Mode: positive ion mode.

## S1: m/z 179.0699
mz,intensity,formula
55.018,5,C3H3O+
56.965,9,
57.034,9,C3H5O+
79.054,7,C6H7+
81.070,5,C6H9+
91.054,8,C7H7+
95.049,55,C6H7O+
95.085,6,C7H11+
105.070,36,C8H9+
107.049,8,C7H7O+
111.044,7,C6H7O2+
119.049,21,C8H7O+
119.085,5,
120.044,12,
133.064,43,C9H9O+
134.096,7,
135.044,13,C8H7O2+
137.059,15,C8H9O2+
151.075,10,C9H11O2+
161.059,76,C10H9O2+
161.132,6,
179.070,100,precursor
Annotation?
Ion formula C10H11O3+; adduct and structure open. (p = 1.00). Retention 4.5 min.

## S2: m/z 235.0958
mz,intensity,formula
79.054,6,C6H7+
81.070,4,C6H9+
93.070,4,C7H9+
95.085,4,C7H11+
107.085,4,C8H11+
119.085,4,C9H11+
121.101,4,C9H13+
131.085,4,C10H11+
161.096,12,C11H13O+
161.132,6,
174.067,5,
175.075,19,C11H11O2+
175.111,4,
185.059,9,C12H9O2+
189.091,20,C12H13O2+
189.127,5,
191.070,47,C11H11O3+
212.076,13,
217.085,60,C13H13O3+
217.121,5,
218.089,5,
235.096,100,precursor
What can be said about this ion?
Ion C13H15O4+, likely [M+H]+ of C13H14O4; structure open. (p = 0.82). Retention 4.8 min.

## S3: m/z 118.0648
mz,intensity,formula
51.023,1,
53.039,13,C4H5+
55.054,2,
57.070,1,
58.065,3,
59.073,2,
60.044,5,
65.039,3,
72.081,12,
77.038,2,
91.054,78,C7H7+
95.049,34,
96.052,2,
100.076,1,
100.112,2,
105.044,7,
115.054,3,
118.065,100,precursor
Annotation?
Ion formula C8H8N+; adduct and structure open. (p = 1.00). Retention 4.8 min.

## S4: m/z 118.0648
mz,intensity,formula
53.039,13,C4H5+
55.054,2,
57.070,1,
58.065,3,
59.073,3,
60.044,5,
65.038,4,
72.081,12,
77.038,2,
91.054,100,C7H7+
95.049,28,
100.112,3,
105.044,5,
115.054,3,
118.065,88,precursor
What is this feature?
Ion formula C8H8N+; adduct and structure open. (p = 1.00). Retention 4.5 min.

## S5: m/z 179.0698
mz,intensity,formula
56.965,10,
57.034,8,C3H5O+
57.070,4,
58.065,5,
79.054,6,C6H7+
81.070,5,C6H9+
91.054,7,C7H7+
95.049,52,C6H7O+
105.070,35,C8H9+
107.049,7,C7H7O+
109.065,4,C7H9O+
111.044,6,C6H7O2+
119.049,22,C8H7O+
120.044,13,
133.064,40,C9H9O+
133.101,4,
135.044,13,C8H7O2+
137.059,13,C8H9O2+
151.075,10,C9H11O2+
157.057,5,
161.059,63,C10H9O2+
179.070,100,precursor
Which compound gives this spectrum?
Ion formula C10H11O3+; adduct and structure open. (p = 1.00). Retention 4.7 min.

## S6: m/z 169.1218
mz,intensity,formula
67.054,8,C5H7+
79.054,11,C6H7+
81.070,13,C6H9+
83.049,4,
91.054,13,C7H7+
93.070,9,C7H9+
95.049,4,
95.085,5,C7H11+
105.070,16,C8H9+
107.085,29,C8H11+
109.028,4,
109.101,56,C8H13+
123.044,29,
123.080,5,C8H11O+
123.116,10,C9H15+
133.101,100,C10H13+
134.104,8,
151.039,8,
151.076,3,
151.111,53,C10H15O+
152.115,5,
169.122,9,precursor
Best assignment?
Ion formula C10H17O2+; adduct and structure open. Likely class: Lactones. (p = 1.00). Retention 4.6 min.

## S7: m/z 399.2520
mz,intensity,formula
81.070,50,C6H9+
93.070,57,C7H9+
95.085,55,C7H11+
105.070,35,C8H9+
107.085,48,C8H11+
109.101,82,C8H13+
119.085,41,C9H11+
121.101,69,C9H13+
123.080,28,C8H11O+
133.101,31,C10H13+
135.080,28,C9H11O+
145.101,39,C11H13+
147.116,53,C11H15+
149.096,28,C10H13O+
159.116,32,C12H15+
173.096,34,
213.127,28,
215.142,57,C15H19O+
225.127,26,
243.137,81,
381.241,39,C25H33O3+
399.252,100,precursor
Best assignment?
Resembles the [M+H]+ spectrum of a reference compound (COC(=O)C1(C)CCC2(C)CCC3(C)C(=CC(=O)C4C5(C)CCC(=O)C(C)(C)C5CCC43C)C2C1, m/z 483.3469); the precursor differs by -C6H12. Formula C25H34O4, [M+H]+. Treat the relationship as a lead only. Retention 4.6 min.

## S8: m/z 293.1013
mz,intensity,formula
55.054,6,
67.053,5,
69.033,6,C4H5O+
79.053,5,
81.069,12,
95.085,5,
97.101,8,
107.085,9,
123.044,16,
125.096,14,
169.049,10,
181.049,4,
201.090,8,C13H13O2+
205.049,5,
211.075,4,C14H11O2+
213.090,5,C14H13O2+
229.085,23,C14H13O3+
239.069,7,C15H11O3+
257.080,100,C15H13O4+
258.083,8,
275.091,33,C15H15O5+
275.200,7,
What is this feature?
Level 3: C15H16O6 | [M+H]+ | Altenuene or isomer | COc1cc(O)c2c(c1)C1=CC(O)C(O)CC1(C)OC2=O. (Benzopyrans). Retention 4.6 min.

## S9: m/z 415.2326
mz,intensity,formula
58.065,100,C3H8N+
86.096,7,C5H12N+
115.086,5,C5H11N2O+
132.080,10,C9H10N+
143.081,2,C6H11N2O2+
171.149,25,C9H19N2O+
188.070,4,C11H10NO2+
189.102,15,C11H13N2O+
199.144,17,C10H19N2O2+
210.159,5,C11H20N3O+
217.097,15,C12H13N2O2+
238.154,12,C12H20N3O2+
256.180,24,C16H22N3+
257.185,2,
284.175,4,C17H22N3O+
301.154,3,C17H21N2O3+
302.149,16,C16H20N3O3+
312.170,59,C18H22N3O2+
313.173,7,
330.180,14,C18H24N3O3+
358.211,11,C20H28N3O3+
415.233,25,precursor
Identity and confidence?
Putatively Tentoxin (C22H30N4O4, [M+H]+): CC(C)CC1NC(=O)C(C)N(C)C(=O)CNC(=O)C(=Cc2ccccc2)N(C)C1=O A positional isomer or stereoisomer could give the same spectrum. (Organic acids and derivatives > Carboxylic acids and derivatives). Retention 4.6 min.

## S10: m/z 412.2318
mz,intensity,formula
81.070,21,C6H9+
95.049,16,C6H7O+
95.085,21,C7H11+
107.085,19,C8H11+
121.101,15,C9H13+
128.070,100,C6H10NO2+
145.101,16,C11H13+
147.080,15,C10H11O+
147.116,16,C11H15+
151.039,50,C8H7O3+
163.147,14,C12H19+
164.107,41,C10H14NO+
196.060,74,C9H10NO4+
214.071,61,C9H12NO5+
237.163,19,C18H21+
253.118,17,
255.174,51,C18H23O+
272.200,15,C18H26NO+
273.184,25,C18H25O2+
358.200,50,C21H28NO4+
376.210,51,C21H30NO5+
394.221,20,C21H32NO6+
What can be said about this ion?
Ion formula C21H34NO7+; adduct and structure open. (p = 0.97). Retention 4.6 min.

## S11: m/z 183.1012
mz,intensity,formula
55.054,5,C4H7+
67.054,3,C5H7+
83.049,3,C5H7O+
93.033,2,C6H5O+
93.070,3,C7H9+
95.049,3,C6H7O+
95.085,3,C7H11+
97.065,2,C6H9O+
109.101,2,C8H13+
111.044,13,C6H7O2+
113.963,2,
119.085,3,C9H11+
123.044,14,C7H7O2+
123.080,4,C8H11O+
125.059,8,C7H9O2+
137.096,3,C9H13O+
139.075,9,C8H11O2+
147.080,2,C10H11O+
165.091,12,C10H13O2+
166.084,2,
167.070,5,C9H11O3+
183.101,100,precursor
Best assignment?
Ion C10H15O3+, likely [M+H]+ of C10H14O3; structure open. (p = 0.87). Retention 4.5 min.

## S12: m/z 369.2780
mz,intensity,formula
81.070,41,C6H9+
93.070,37,C7H9+
95.085,55,C7H11+
105.070,22,C8H9+
107.085,43,C8H11+
109.101,42,C8H13+
119.085,31,C9H11+
121.101,37,C9H13+
123.117,17,C9H15+
133.101,46,C10H13+
135.116,25,C10H15+
137.096,21,C9H13O+
145.101,25,C11H13+
147.116,28,C11H15+
153.091,18,C9H13O2+
155.106,18,C9H15O2+
159.116,30,C12H15+
161.132,31,C12H17+
173.132,19,C13H17+
201.163,29,C15H21+
351.268,35,C25H35O+
369.277,100,precursor
Identity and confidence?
Ion formula C25H37O2+; adduct and structure open. (p = 1.00). Retention 4.5 min.

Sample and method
Organism or sample type: Alternaria
MS platform: Q Exactive
Study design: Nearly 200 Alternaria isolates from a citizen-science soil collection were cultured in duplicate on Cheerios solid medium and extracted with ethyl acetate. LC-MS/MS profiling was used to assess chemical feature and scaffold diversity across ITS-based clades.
Extract: ethyl acetate
Material: fungal culture extract
Method: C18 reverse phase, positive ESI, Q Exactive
Time: 3 weeks
Dataset: Chemical and Genetic Fungal Diversity
MassIVE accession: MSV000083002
